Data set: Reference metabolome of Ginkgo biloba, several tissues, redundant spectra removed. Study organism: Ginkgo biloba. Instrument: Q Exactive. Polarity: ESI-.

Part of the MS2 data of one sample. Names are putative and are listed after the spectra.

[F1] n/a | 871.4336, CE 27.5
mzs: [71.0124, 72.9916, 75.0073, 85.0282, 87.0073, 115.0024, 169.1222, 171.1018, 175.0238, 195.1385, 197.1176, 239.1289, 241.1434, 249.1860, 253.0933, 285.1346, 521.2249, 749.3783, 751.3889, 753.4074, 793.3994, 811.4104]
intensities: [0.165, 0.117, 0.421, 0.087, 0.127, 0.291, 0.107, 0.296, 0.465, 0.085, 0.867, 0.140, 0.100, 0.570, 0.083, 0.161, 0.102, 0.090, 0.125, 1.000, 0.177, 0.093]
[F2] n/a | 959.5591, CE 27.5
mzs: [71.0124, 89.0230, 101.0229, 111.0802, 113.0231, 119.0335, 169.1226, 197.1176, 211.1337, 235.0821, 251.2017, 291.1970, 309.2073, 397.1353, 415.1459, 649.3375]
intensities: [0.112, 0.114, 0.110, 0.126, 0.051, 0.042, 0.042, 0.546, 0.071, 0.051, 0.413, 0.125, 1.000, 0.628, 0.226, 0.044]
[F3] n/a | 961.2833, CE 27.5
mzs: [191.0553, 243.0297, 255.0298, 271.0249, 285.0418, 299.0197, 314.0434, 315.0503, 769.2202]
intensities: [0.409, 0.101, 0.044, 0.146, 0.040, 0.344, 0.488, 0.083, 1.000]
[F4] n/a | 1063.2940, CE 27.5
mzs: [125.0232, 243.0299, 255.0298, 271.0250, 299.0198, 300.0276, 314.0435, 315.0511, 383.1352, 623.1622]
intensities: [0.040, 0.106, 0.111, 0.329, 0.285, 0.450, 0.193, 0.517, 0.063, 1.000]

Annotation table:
F1 (871.4336): Ion formula C43H67O18-; adduct and structure open.
Assigned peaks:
195.1385 = C12H19O2-
197.1176 = C11H17O3-
239.1289 = C13H19O4-
249.1860 = C16H25O2-
253.0933 = C9H17O8-
285.1346 = C14H21O6-
521.2249 = C23H37O13-
749.3783 = C39H57O14-
753.4074 = C39H61O14-
811.4104 = C41H63O16-
F2 (959.5591): No annotation.
F3 (961.2833): Ion formula C41H53O26-; adduct and structure open. Class: Flavonoids.
Assigned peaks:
243.0297 = C13H7O5-
314.0434 = C16H10O7-•
769.2202 = C34H41O20-
F4 (1063.2940): Ion C48H55O27-, likely [M-H]- of C48H56O27; structure open. Class: Flavonoids.
Assigned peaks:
243.0299 = C13H7O5-
300.0276 = C15H8O7-•
314.0435 = C16H10O7-•
315.0511 = C16H11O7-
383.1352 = C18H23O9-
623.1622 = C28H31O16-
